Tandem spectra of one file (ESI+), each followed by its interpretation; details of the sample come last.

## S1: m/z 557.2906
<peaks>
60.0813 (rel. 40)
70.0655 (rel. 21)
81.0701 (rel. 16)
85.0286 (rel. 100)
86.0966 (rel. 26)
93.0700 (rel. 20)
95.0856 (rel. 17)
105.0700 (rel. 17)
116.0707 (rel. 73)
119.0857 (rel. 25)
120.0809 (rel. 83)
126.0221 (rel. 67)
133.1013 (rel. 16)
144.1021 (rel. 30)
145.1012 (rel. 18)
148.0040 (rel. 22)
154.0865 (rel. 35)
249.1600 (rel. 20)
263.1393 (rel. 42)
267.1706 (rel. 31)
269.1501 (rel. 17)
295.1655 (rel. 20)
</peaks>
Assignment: Formula only (level 4): ion C23H44F2N4O7P+; adduct uncertain. Observed at 3.5 min.
Assigned peaks: m/z 60.0813 C3H10N+; m/z 70.0655 C4H8N+; m/z 81.0701 C6H9+; m/z 85.0286 C4H5O2+; m/z 86.0966 C5H12N+; m/z 93.0700 C7H9+; m/z 95.0856 C7H11+; m/z 105.0700 C8H9+; m/z 116.0707 C5H10NO2+; m/z 119.0857 C9H11+; m/z 120.0809 C8H10N+; m/z 133.1013 C10H13+; m/z 144.1021 C7H14NO2+; m/z 145.1012 C11H13+; m/z 154.0865 C8H12NO2+; m/z 249.1600 C14H21N2O2+; m/z 263.1393 C14H19N2O3+; m/z 267.1706 C14H23N2O3+; m/z 269.1501 C13H21N2O4+; m/z 295.1655 C15H23N2O4+

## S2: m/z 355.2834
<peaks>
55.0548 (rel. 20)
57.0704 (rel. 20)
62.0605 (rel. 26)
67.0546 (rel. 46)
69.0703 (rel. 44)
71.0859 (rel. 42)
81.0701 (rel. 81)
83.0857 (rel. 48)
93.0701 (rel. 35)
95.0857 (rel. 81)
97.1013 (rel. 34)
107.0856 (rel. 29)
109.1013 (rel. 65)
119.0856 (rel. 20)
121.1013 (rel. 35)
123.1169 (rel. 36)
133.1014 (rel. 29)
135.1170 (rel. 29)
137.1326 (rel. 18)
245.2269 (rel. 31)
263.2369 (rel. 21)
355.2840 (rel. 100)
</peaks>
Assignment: Ion formula C21H39O4+; adduct and structure open. Possibly formed in the source. Confidence 1.00. Observed at 5.6 min.
Assigned peaks: m/z 55.0548 C4H7+; m/z 57.0704 C4H9+; m/z 67.0546 C5H7+; m/z 69.0703 C5H9+; m/z 71.0859 C5H11+; m/z 81.0701 C6H9+; m/z 83.0857 C6H11+; m/z 93.0701 C7H9+; m/z 95.0857 C7H11+; m/z 97.1013 C7H13+; m/z 107.0856 C8H11+; m/z 109.1013 C8H13+; m/z 119.0856 C9H11+; m/z 123.1169 C9H15+; m/z 133.1014 C10H13+; m/z 135.1170 C10H15+; m/z 137.1326 C10H17+; m/z 245.2269 C18H29+; m/z 263.2369 C18H31O+ (loss of C3H8O3); m/z 355.2840 C21H39O4+ precursor

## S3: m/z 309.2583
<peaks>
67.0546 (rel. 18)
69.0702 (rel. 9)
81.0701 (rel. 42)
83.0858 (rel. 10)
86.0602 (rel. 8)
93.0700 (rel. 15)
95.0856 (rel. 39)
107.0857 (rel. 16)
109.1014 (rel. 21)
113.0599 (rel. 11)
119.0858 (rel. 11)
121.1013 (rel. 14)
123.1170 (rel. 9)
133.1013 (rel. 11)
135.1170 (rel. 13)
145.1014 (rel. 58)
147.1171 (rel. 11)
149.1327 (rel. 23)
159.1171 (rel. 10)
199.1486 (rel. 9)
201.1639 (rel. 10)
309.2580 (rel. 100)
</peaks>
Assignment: Ion formula C23H33+; adduct and structure open. Possibly formed in the source. Confidence 0.98. Observed at 4.5 min.
Assigned peaks: m/z 67.0546 C5H7+; m/z 69.0702 C5H9+; m/z 81.0701 C6H9+; m/z 83.0858 C6H11+; m/z 93.0700 C7H9+; m/z 95.0856 C7H11+; m/z 107.0857 C8H11+; m/z 109.1014 C8H13+; m/z 119.0858 C9H11+; m/z 123.1170 C9H15+; m/z 133.1013 C10H13+; m/z 135.1170 C10H15+; m/z 145.1014 C11H13+; m/z 147.1171 C11H15+; m/z 149.1327 C11H17+; m/z 159.1171 C12H15+; m/z 199.1486 C15H19+; m/z 201.1639 C15H21+; m/z 309.2580 C23H33+ precursor

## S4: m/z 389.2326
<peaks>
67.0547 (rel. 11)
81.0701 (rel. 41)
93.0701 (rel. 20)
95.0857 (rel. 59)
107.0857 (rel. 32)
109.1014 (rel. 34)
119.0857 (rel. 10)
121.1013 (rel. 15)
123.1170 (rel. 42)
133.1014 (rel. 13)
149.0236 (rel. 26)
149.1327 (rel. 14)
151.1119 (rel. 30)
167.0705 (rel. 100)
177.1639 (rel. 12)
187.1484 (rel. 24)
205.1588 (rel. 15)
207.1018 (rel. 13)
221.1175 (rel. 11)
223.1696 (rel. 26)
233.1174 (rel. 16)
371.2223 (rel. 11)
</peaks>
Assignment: Ion formula C23H33O5+; adduct and structure open. Confidence 0.91. Observed at 5.0 min.
Assigned peaks: m/z 67.0547 C5H7+; m/z 81.0701 C6H9+; m/z 93.0701 C7H9+; m/z 95.0857 C7H11+; m/z 107.0857 C8H11+; m/z 109.1014 C8H13+; m/z 119.0857 C9H11+; m/z 123.1170 C9H15+; m/z 133.1014 C10H13+; m/z 149.0236 C8H5O3+; m/z 149.1327 C11H17+; m/z 151.1119 C10H15O+; m/z 167.0705 C9H11O3+; m/z 177.1639 C13H21+; m/z 187.1484 C14H19+; m/z 205.1588 C14H21O+; m/z 207.1018 C12H15O3+; m/z 221.1175 C13H17O3+; m/z 223.1696 C14H23O2+; m/z 233.1174 C14H17O3+; m/z 371.2223 C23H31O4+ (loss of H2O)

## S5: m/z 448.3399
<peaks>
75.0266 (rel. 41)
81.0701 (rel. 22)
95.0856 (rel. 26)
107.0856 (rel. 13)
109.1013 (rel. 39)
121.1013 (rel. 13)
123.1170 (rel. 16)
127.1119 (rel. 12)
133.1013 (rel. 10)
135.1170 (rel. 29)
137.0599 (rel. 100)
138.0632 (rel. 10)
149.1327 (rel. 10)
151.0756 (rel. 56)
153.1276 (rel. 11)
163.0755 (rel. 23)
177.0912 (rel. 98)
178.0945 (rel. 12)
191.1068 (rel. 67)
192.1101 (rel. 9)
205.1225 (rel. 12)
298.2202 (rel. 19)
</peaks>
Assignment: Ion formula C25H47NNaO4+; adduct and structure open. Class: Fatty Acyls. This ion alone may not settle the call. Confidence 0.94. Observed at 5.5 min.
Assigned peaks: m/z 81.0701 C6H9+; m/z 95.0856 C7H11+; m/z 107.0856 C8H11+; m/z 109.1013 C8H13+; m/z 123.1170 C9H15+; m/z 127.1119 C8H15O+; m/z 133.1013 C10H13+; m/z 135.1170 C10H15+; m/z 137.0599 C8H9O2+; m/z 149.1327 C11H17+; m/z 151.0756 C9H11O2+; m/z 153.1276 C10H17O+; m/z 163.0755 C10H11O2+; m/z 177.0912 C11H13O2+; m/z 191.1068 C12H15O2+; m/z 205.1225 C13H17O2+

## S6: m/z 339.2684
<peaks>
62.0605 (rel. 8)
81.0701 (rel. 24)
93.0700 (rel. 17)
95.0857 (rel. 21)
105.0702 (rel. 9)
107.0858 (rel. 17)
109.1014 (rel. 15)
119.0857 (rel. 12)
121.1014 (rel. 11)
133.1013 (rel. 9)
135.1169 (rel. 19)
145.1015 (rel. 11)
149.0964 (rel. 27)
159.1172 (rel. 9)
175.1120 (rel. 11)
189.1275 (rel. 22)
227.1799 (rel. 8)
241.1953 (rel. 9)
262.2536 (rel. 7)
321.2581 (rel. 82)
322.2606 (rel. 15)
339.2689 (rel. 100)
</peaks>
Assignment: Ion formula probably C24H35O+. Possibly formed in the source. Confidence 0.79. Observed at 4.8 min.
Assigned peaks: m/z 81.0701 C6H9+; m/z 93.0700 C7H9+; m/z 95.0857 C7H11+; m/z 105.0702 C8H9+; m/z 107.0858 C8H11+; m/z 109.1014 C8H13+; m/z 119.0857 C9H11+; m/z 133.1013 C10H13+; m/z 135.1169 C10H15+; m/z 145.1015 C11H13+; m/z 149.0964 C10H13O+; m/z 159.1172 C12H15+; m/z 175.1120 C12H15O+; m/z 189.1275 C13H17O+; m/z 227.1799 C17H23+; m/z 241.1953 C18H25+ (loss of C6H10O); m/z 321.2581 C24H33+ (loss of H2O); m/z 339.2689 C24H35O+ precursor

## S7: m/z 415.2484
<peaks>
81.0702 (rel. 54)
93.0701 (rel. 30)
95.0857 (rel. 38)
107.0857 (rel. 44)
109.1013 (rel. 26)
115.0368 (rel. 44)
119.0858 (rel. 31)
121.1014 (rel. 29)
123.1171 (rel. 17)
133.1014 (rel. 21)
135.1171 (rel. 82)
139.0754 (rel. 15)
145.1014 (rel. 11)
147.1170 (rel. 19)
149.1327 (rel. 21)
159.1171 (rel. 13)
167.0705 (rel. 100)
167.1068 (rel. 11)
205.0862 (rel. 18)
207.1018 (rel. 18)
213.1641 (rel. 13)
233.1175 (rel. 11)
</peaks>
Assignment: Ion formula C25H35O5+; adduct and structure open. Class: Prenol lipids. Confidence 0.98. Observed at 5.3 min.
Assigned peaks: m/z 81.0702 C6H9+; m/z 93.0701 C7H9+; m/z 95.0857 C7H11+; m/z 107.0857 C8H11+; m/z 109.1013 C8H13+; m/z 119.0858 C9H11+; m/z 123.1171 C9H15+; m/z 133.1014 C10H13+; m/z 135.1171 C10H15+; m/z 139.0754 C8H11O2+; m/z 145.1014 C11H13+; m/z 147.1170 C11H15+; m/z 149.1327 C11H17+; m/z 159.1171 C12H15+; m/z 167.0705 C9H11O3+; m/z 167.1068 C10H15O2+; m/z 205.0862 C12H13O3+; m/z 207.1018 C12H15O3+; m/z 213.1641 C16H21+; m/z 233.1175 C14H17O3+

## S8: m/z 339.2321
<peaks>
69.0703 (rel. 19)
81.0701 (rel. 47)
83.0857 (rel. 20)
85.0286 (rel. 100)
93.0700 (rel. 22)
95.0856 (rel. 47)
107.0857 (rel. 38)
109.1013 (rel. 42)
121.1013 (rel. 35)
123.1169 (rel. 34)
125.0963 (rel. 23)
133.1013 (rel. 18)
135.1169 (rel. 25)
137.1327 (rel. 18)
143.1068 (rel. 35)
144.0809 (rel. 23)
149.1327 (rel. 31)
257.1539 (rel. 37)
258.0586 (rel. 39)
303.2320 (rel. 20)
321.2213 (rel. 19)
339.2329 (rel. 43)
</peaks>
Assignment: Ion formula C23H31O2+; adduct and structure open. This ion alone may not settle the call. Confidence 0.96. Observed at 3.6 min.
Assigned peaks: m/z 69.0703 C5H9+; m/z 81.0701 C6H9+; m/z 83.0857 C6H11+; m/z 85.0286 C4H5O2+; m/z 93.0700 C7H9+; m/z 95.0856 C7H11+; m/z 107.0857 C8H11+; m/z 109.1013 C8H13+; m/z 123.1169 C9H15+; m/z 125.0963 C8H13O+; m/z 133.1013 C10H13+; m/z 135.1169 C10H15+; m/z 137.1327 C10H17+; m/z 143.1068 C8H15O2+; m/z 149.1327 C11H17+; m/z 257.1539 C17H21O2+ (loss of C6H10); m/z 321.2213 C23H29O+ (loss of H2O); m/z 339.2329 C23H31O2+ precursor

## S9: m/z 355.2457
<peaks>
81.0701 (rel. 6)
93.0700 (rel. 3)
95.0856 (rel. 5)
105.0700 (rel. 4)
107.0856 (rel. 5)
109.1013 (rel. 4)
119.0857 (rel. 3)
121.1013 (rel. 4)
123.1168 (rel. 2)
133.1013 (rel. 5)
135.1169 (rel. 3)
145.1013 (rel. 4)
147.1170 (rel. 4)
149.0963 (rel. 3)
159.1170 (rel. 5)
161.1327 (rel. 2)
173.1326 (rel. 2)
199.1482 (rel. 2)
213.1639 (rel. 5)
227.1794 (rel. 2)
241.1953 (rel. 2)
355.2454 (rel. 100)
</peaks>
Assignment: Ion C18H36NaO5+, likely [M+Na]+ of C18H36O5; structure open. Class: Fatty Acyls. This ion alone may not settle the call. Confidence 0.92. Observed at 3.6 min.
Assigned peaks: m/z 81.0701 C6H9+; m/z 93.0700 C7H9+; m/z 95.0856 C7H11+; m/z 105.0700 C8H9+; m/z 107.0856 C8H11+; m/z 109.1013 C8H13+; m/z 119.0857 C9H11+; m/z 123.1168 C9H15+; m/z 133.1013 C10H13+; m/z 135.1169 C10H15+; m/z 145.1013 C11H13+; m/z 147.1170 C11H15+; m/z 149.0963 C10H13O+; m/z 159.1170 C12H15+; m/z 161.1327 C12H17+; m/z 173.1326 C13H17+; m/z 199.1482 C15H19+; m/z 213.1639 C16H21+; m/z 227.1794 C17H23+; m/z 355.2454 C18H36NaO5+ precursor

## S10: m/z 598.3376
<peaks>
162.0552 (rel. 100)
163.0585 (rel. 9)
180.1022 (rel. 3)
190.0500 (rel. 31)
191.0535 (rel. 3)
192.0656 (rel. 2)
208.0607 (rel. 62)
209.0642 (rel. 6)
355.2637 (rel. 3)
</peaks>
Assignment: No confident match or formula. Observed at 4.4 min.

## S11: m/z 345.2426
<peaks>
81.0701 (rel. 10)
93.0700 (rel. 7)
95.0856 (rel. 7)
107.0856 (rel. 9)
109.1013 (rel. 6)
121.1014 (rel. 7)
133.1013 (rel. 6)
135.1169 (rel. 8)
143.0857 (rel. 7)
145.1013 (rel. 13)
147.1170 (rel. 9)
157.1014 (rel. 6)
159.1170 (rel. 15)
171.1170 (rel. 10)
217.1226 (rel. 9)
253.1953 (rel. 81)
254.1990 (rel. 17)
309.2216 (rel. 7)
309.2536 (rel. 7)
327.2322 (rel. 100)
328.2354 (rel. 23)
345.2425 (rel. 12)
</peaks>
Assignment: Ion formula C22H33O3+; adduct and structure open. Confidence 1.00. Observed at 3.8 min.
Assigned peaks: m/z 81.0701 C6H9+; m/z 93.0700 C7H9+; m/z 95.0856 C7H11+; m/z 107.0856 C8H11+; m/z 109.1013 C8H13+; m/z 133.1013 C10H13+; m/z 135.1169 C10H15+; m/z 143.0857 C11H11+; m/z 145.1013 C11H13+; m/z 147.1170 C11H15+; m/z 157.1014 C12H13+; m/z 159.1170 C12H15+; m/z 171.1170 C13H15+; m/z 217.1226 C14H17O2+; m/z 253.1953 C19H25+ (loss of C3H8O3); m/z 309.2216 C22H29O+ (loss of 2 H2O); m/z 327.2322 C22H31O2+ (loss of H2O); m/z 345.2425 C22H33O3+ precursor

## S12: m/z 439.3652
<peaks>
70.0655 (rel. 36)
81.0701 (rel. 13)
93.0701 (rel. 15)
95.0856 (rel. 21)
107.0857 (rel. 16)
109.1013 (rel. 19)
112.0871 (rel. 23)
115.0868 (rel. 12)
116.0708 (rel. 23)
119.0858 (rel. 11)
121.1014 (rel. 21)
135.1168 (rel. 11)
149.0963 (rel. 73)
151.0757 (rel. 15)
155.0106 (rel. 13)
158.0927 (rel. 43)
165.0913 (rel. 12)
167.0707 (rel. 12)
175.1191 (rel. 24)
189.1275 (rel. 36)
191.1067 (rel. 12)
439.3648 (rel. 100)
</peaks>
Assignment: FA 18:1 amide of arginine, C24H46N4O3, [M+H]+ (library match). (N-acyl amide). Observed at 5.0 min.
Assigned peaks: m/z 70.0655 C4H8N+; m/z 81.0701 C6H9+; m/z 93.0701 C7H9+; m/z 95.0856 C7H11+; m/z 107.0857 C8H11+; m/z 109.1013 C8H13+; m/z 112.0871 C5H10N3+; m/z 115.0868 C5H11N2O+; m/z 116.0708 C5H10NO2+; m/z 119.0858 C9H11+; m/z 135.1168 C10H15+; m/z 149.0963 C10H13O+; m/z 151.0757 C9H11O2+; m/z 158.0927 C6H12N3O2+; m/z 165.0913 C10H13O2+; m/z 175.1191 C6H15N4O2+; m/z 189.1275 C13H17O+; m/z 191.1067 C12H15O2+; m/z 439.3648 C24H47N4O3+ precursor

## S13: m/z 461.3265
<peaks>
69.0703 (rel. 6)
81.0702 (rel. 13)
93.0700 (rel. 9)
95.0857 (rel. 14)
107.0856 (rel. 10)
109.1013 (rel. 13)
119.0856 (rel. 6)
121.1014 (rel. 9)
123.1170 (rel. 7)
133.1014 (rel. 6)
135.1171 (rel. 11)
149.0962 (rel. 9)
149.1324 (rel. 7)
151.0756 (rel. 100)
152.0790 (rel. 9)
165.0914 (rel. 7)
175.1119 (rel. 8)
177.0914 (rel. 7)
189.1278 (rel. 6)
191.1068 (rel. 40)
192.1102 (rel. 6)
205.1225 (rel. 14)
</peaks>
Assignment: Ion formula C28H45O5+; adduct and structure open. Class: Prenol lipids. Confidence 0.98. Observed at 5.2 min.
Assigned peaks: m/z 69.0703 C5H9+; m/z 81.0702 C6H9+; m/z 93.0700 C7H9+; m/z 95.0857 C7H11+; m/z 107.0856 C8H11+; m/z 109.1013 C8H13+; m/z 119.0856 C9H11+; m/z 123.1170 C9H15+; m/z 133.1014 C10H13+; m/z 135.1171 C10H15+; m/z 149.0962 C10H13O+; m/z 149.1324 C11H17+; m/z 151.0756 C9H11O2+; m/z 165.0914 C10H13O2+; m/z 175.1119 C12H15O+; m/z 177.0914 C11H13O2+; m/z 189.1278 C13H17O+; m/z 191.1068 C12H15O2+; m/z 205.1225 C13H17O2+

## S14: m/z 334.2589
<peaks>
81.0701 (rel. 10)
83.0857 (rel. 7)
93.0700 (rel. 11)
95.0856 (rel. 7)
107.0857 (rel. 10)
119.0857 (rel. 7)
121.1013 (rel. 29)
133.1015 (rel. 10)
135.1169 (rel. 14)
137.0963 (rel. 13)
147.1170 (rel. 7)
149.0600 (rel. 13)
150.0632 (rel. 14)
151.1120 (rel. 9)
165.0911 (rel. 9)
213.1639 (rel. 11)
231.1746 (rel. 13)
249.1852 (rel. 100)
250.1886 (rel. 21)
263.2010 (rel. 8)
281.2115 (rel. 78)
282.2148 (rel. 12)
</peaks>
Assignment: Ion C17H36NO5+, likely [M+NH4]+ of C17H32O5; structure open. Class: Fatty Acyls. Confidence 0.99. Observed at 4.4 min.
Assigned peaks: m/z 81.0701 C6H9+; m/z 83.0857 C6H11+; m/z 93.0700 C7H9+; m/z 95.0856 C7H11+; m/z 107.0857 C8H11+; m/z 119.0857 C9H11+; m/z 133.1015 C10H13+; m/z 135.1169 C10H15+; m/z 137.0963 C9H13O+; m/z 147.1170 C11H15+; m/z 149.0600 C9H9O2+; m/z 151.1120 C10H15O+; m/z 165.0911 C10H13O2+; m/z 231.1746 C16H23O+; m/z 249.1852 C16H25O2+ (loss of CH11NO3); m/z 263.2010 C17H27O2+ (loss of H9NO3); m/z 281.2115 C17H29O3+ (loss of 2 H2O + NH3)

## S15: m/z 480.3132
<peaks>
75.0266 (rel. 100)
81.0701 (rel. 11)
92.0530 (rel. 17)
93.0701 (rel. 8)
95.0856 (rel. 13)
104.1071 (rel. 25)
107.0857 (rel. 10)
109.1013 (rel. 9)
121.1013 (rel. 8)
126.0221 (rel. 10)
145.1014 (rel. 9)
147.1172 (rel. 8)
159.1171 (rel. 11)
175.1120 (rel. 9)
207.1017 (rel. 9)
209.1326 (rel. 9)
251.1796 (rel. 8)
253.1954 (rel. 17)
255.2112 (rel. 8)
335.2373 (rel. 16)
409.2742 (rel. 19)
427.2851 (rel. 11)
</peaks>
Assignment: Ion C27H46NO4S+, likely [M+H]+ of C27H45NO4S; structure open. Class: Steroids and steroid derivatives. Confidence 0.82. Observed at 3.8 min.
Assigned peaks: m/z 75.0266 C3H7S+; m/z 81.0701 C6H9+; m/z 92.0530 C3H10NS+; m/z 93.0701 C7H9+; m/z 95.0856 C7H11+; m/z 104.1071 C5H14NO+; m/z 107.0857 C8H11+; m/z 109.1013 C8H13+; m/z 126.0221 C2H8NO3S+; m/z 145.1014 C11H13+; m/z 147.1172 C11H15+; m/z 159.1171 C12H15+; m/z 175.1120 C12H15O+; m/z 207.1017 C12H15O3+; m/z 209.1326 C16H17+; m/z 251.1796 C19H23+; m/z 253.1954 C19H25+; m/z 255.2112 C19H27+; m/z 335.2373 C24H31O+
Candidates for C27H45NO4S [M+H]+, with the chance of each: CSCCNC(=O)CCC(C)C1CCC2C3C(O)CC4CC(O)CCC4(C)C3CC(=O)C12C (in silico) 0.06; CSCCNC(=O)CCC(C)C1CCC2C3C(=O)C(O)C4CC(O)CCC4(C)C3CCC12C (in silico) 0.06; none of these 0.88

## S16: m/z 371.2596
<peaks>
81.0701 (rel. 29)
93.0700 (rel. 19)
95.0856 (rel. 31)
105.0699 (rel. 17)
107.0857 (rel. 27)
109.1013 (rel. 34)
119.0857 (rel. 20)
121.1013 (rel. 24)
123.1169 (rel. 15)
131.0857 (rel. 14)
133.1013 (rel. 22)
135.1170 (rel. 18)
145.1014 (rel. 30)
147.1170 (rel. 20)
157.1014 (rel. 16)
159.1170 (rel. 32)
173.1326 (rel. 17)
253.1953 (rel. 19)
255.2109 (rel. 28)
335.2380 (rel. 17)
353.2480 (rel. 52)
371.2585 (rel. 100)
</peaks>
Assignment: Level 3: related to the [M+H-H2O]+ ion of 7-hydroxy-10-(hydroxymethyl)-4,8,11,15-tetramethylbicyclo[11.2.0]pentadeca-4,8,14-trien-6-one, CC1=CC(=O)C(O)C(C)=CC(CO)C(C)CC2C=C(C)C2CC1, with +C4H6O (+70.0419 Da). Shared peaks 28, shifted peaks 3. Ion formula C24H35O3+. The scaffold is a hypothesis. Observed at 3.6 min.
Assigned peaks: m/z 81.0701 C6H9+; m/z 93.0700 C7H9+; m/z 95.0856 C7H11+; m/z 105.0699 C8H9+; m/z 107.0857 C8H11+; m/z 109.1013 C8H13+; m/z 119.0857 C9H11+; m/z 123.1169 C9H15+; m/z 131.0857 C10H11+; m/z 133.1013 C10H13+; m/z 135.1170 C10H15+; m/z 145.1014 C11H13+; m/z 147.1170 C11H15+; m/z 157.1014 C12H13+; m/z 159.1170 C12H15+; m/z 173.1326 C13H17+; m/z 255.2109 C19H27+; m/z 335.2380 C24H31O+ (loss of 2 H2O); m/z 353.2480 C24H33O2+ (loss of H2O); m/z 371.2585 C24H35O3+ precursor

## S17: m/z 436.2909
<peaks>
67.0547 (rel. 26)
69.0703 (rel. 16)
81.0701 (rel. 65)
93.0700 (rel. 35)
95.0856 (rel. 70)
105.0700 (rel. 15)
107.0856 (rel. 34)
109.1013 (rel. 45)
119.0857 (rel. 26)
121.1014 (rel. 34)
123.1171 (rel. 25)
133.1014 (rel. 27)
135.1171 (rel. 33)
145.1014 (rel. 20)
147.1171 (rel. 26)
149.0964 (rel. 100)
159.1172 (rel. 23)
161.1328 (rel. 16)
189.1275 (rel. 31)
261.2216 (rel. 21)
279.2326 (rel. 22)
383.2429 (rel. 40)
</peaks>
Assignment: Ion C21H42NO8+, likely [M+NH4]+ of C21H38O8; structure open. Confidence 0.89. Observed at 3.8 min.
Assigned peaks: m/z 67.0547 C5H7+; m/z 69.0703 C5H9+; m/z 81.0701 C6H9+; m/z 93.0700 C7H9+; m/z 95.0856 C7H11+; m/z 105.0700 C8H9+; m/z 107.0856 C8H11+; m/z 109.1013 C8H13+; m/z 119.0857 C9H11+; m/z 123.1171 C9H15+; m/z 133.1014 C10H13+; m/z 135.1171 C10H15+; m/z 145.1014 C11H13+; m/z 147.1171 C11H15+; m/z 149.0964 C10H13O+; m/z 159.1172 C12H15+; m/z 161.1328 C12H17+; m/z 189.1275 C13H17O+; m/z 261.2216 C18H29O+; m/z 279.2326 C18H31O2+; m/z 383.2429 C21H35O6+ (loss of 2 H2O + NH3)

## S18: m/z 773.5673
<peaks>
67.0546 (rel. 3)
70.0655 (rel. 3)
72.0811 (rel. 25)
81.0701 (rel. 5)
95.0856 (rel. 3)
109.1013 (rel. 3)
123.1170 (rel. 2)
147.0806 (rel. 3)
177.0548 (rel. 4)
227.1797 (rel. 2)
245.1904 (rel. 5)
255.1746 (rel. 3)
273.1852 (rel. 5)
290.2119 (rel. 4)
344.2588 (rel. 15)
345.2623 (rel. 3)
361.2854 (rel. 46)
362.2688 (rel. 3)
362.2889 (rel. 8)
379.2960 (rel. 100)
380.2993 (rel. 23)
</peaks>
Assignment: Not annotated. Observed at 3.8 min.

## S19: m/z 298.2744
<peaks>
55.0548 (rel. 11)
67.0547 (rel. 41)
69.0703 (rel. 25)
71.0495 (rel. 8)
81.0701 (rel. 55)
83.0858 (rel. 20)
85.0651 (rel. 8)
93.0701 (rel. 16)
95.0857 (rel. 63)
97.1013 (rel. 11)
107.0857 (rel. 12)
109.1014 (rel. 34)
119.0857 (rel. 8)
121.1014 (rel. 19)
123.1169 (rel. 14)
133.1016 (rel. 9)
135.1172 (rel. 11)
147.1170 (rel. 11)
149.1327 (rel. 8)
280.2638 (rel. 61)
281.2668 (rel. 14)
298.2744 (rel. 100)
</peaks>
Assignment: Ion formula C18H36NO2+; adduct and structure open. Confidence 0.97. Observed at 4.1 min.
Assigned peaks: m/z 55.0548 C4H7+; m/z 67.0547 C5H7+; m/z 69.0703 C5H9+; m/z 71.0495 C4H7O+; m/z 81.0701 C6H9+; m/z 83.0858 C6H11+; m/z 85.0651 C5H9O+; m/z 93.0701 C7H9+; m/z 95.0857 C7H11+; m/z 97.1013 C7H13+; m/z 107.0857 C8H11+; m/z 109.1014 C8H13+; m/z 119.0857 C9H11+; m/z 123.1169 C9H15+; m/z 133.1016 C10H13+; m/z 135.1172 C10H15+; m/z 147.1170 C11H15+; m/z 149.1327 C11H17+; m/z 280.2638 C18H34NO+ (loss of H2O); m/z 298.2744 C18H36NO2+ precursor

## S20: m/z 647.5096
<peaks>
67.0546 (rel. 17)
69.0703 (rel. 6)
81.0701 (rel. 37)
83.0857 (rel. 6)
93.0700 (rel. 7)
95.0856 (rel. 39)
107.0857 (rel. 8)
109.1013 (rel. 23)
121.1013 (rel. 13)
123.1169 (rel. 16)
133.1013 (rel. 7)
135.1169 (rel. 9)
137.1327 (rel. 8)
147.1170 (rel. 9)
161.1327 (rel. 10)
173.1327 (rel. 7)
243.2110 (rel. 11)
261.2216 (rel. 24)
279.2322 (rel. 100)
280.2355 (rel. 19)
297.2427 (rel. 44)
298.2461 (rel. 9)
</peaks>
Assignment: Ion formula C36H71O9+; adduct and structure open. This ion alone may not settle the call. Confidence 0.90. Observed at 4.7 min.
Assigned peaks: m/z 67.0546 C5H7+; m/z 69.0703 C5H9+; m/z 81.0701 C6H9+; m/z 83.0857 C6H11+; m/z 93.0700 C7H9+; m/z 95.0856 C7H11+; m/z 107.0857 C8H11+; m/z 109.1013 C8H13+; m/z 123.1169 C9H15+; m/z 133.1013 C10H13+; m/z 135.1169 C10H15+; m/z 137.1327 C10H17+; m/z 147.1170 C11H15+; m/z 161.1327 C12H17+; m/z 173.1327 C13H17+; m/z 243.2110 C18H27+; m/z 261.2216 C18H29O+; m/z 279.2322 C18H31O2+; m/z 297.2427 C18H33O3+

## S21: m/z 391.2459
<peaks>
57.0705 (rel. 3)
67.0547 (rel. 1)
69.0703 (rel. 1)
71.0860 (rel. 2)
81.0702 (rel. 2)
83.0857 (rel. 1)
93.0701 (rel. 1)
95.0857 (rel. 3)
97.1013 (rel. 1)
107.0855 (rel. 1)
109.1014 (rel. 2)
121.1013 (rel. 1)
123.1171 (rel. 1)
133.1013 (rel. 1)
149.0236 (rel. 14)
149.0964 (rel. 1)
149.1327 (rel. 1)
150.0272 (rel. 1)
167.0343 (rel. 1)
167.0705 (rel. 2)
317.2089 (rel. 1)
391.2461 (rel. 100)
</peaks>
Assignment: Ion C21H36NaO5+, likely [M+Na]+ of C21H36O5; structure open. Confidence 0.92. Observed at 5.0 min.
Assigned peaks: m/z 57.0705 C4H9+; m/z 67.0547 C5H7+; m/z 69.0703 C5H9+; m/z 71.0860 C5H11+; m/z 81.0702 C6H9+; m/z 83.0857 C6H11+; m/z 93.0701 C7H9+; m/z 95.0857 C7H11+; m/z 97.1013 C7H13+; m/z 107.0855 C8H11+; m/z 109.1014 C8H13+; m/z 123.1171 C9H15+; m/z 133.1013 C10H13+; m/z 149.0236 C8H5O3+; m/z 149.0964 C10H13O+; m/z 149.1327 C11H17+; m/z 167.0343 C8H7O4+; m/z 167.0705 C9H11O3+; m/z 317.2089 C18H30NaO3+ (loss of C3H6O2); m/z 391.2461 C21H36NaO5+ precursor

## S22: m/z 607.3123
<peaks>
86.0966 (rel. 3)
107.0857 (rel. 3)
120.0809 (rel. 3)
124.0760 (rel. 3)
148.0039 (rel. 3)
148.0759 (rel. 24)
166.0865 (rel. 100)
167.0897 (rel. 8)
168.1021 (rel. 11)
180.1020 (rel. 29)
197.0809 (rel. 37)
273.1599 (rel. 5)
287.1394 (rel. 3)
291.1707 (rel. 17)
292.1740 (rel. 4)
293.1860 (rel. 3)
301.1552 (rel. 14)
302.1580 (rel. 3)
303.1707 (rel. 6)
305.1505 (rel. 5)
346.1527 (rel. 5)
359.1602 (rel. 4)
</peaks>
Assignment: Ion C33H43N4O7+, likely [M+H]+ of C33H42N4O7; structure open. Class: Tetrapyrroles and derivatives. Confidence 0.93. Observed at 3.8 min.
Assigned peaks: m/z 148.0759 C9H10NO+; m/z 166.0865 C9H12NO2+; m/z 168.1021 C9H14NO2+; m/z 180.1020 C10H14NO2+; m/z 197.0809 C10H13O4+; m/z 273.1599 C16H21N2O2+; m/z 291.1707 C16H23N2O3+; m/z 301.1552 C17H21N2O3+; m/z 303.1707 C17H23N2O3+; m/z 305.1505 C16H21N2O4+; m/z 359.1602 C19H23N2O5+

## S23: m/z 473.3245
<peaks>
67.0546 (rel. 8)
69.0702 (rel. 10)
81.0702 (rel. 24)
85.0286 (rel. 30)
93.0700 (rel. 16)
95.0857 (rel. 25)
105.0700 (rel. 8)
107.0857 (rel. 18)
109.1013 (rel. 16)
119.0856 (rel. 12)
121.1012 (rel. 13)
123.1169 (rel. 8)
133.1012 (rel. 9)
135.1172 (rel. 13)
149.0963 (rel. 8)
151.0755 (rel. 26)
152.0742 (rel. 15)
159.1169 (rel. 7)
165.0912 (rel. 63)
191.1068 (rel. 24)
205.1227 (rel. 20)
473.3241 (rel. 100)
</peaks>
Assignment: Ion C27H46NaO5+, likely [M+Na]+ of C27H46O5; structure open. Confidence 0.90. Observed at 5.4 min.
Assigned peaks: m/z 67.0546 C5H7+; m/z 69.0702 C5H9+; m/z 81.0702 C6H9+; m/z 85.0286 C4H5O2+; m/z 93.0700 C7H9+; m/z 95.0857 C7H11+; m/z 105.0700 C8H9+; m/z 107.0857 C8H11+; m/z 109.1013 C8H13+; m/z 119.0856 C9H11+; m/z 123.1169 C9H15+; m/z 133.1012 C10H13+; m/z 135.1172 C10H15+; m/z 149.0963 C10H13O+; m/z 151.0755 C9H11O2+; m/z 159.1169 C12H15+; m/z 165.0912 C10H13O2+; m/z 191.1068 C12H15O2+; m/z 205.1227 C13H17O2+; m/z 473.3241 C27H46NaO5+ precursor

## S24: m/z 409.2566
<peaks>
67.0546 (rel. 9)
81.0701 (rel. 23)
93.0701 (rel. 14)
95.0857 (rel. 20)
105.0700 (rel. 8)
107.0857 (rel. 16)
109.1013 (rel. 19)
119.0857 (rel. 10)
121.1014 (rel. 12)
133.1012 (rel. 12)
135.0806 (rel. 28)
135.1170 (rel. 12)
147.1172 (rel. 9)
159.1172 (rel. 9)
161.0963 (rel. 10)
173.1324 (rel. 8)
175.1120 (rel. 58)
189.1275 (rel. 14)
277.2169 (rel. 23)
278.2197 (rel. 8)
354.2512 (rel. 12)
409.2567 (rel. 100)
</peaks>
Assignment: Ion C21H38NaO6+, likely [M+Na]+ of C21H38O6; structure open. This ion alone may not settle the call. Confidence 0.90. Observed at 4.2 min.
Assigned peaks: m/z 67.0546 C5H7+; m/z 81.0701 C6H9+; m/z 93.0701 C7H9+; m/z 95.0857 C7H11+; m/z 105.0700 C8H9+; m/z 107.0857 C8H11+; m/z 109.1013 C8H13+; m/z 119.0857 C9H11+; m/z 133.1012 C10H13+; m/z 135.0806 C9H11O+; m/z 135.1170 C10H15+; m/z 147.1172 C11H15+; m/z 159.1172 C12H15+; m/z 161.0963 C11H13O+; m/z 173.1324 C13H17+; m/z 175.1120 C12H15O+; m/z 189.1275 C13H17O+; m/z 277.2169 C18H29O2+; m/z 409.2567 C21H38NaO6+ precursor

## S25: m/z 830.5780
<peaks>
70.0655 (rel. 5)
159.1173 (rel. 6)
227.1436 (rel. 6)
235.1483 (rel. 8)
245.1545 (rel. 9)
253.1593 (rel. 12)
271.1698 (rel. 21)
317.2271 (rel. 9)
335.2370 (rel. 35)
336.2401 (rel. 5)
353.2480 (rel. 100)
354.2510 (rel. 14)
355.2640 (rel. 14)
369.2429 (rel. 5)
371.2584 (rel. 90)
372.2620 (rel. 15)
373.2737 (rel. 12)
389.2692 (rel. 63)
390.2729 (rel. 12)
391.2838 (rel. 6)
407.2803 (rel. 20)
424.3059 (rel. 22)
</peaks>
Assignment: Ion formula C48H80NO10+; adduct and structure open. This ion alone may not settle the call. Confidence 0.90. Observed at 3.9 min.
Assigned peaks: m/z 70.0655 C4H8N+; m/z 159.1173 C12H15+; m/z 227.1436 C16H19O+; m/z 235.1483 C18H19+; m/z 245.1545 C16H21O2+; m/z 253.1593 C18H21O+; m/z 271.1698 C18H23O2+; m/z 317.2271 C24H29+; m/z 335.2370 C24H31O+; m/z 353.2480 C24H33O2+; m/z 355.2640 C24H35O2+; m/z 369.2429 C24H33O3+; m/z 371.2584 C24H35O3+; m/z 373.2737 C24H37O3+; m/z 389.2692 C24H37O4+; m/z 391.2838 C24H39O4+; m/z 407.2803 C24H39O5+; m/z 424.3059 C24H42NO5+

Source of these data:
Species: Mus musculus
Instrument: Q Exactive
Material: feces
Method: C18 positive mode DDA Q Exactive
Title: Maternal Infant Mouse Antibiotics
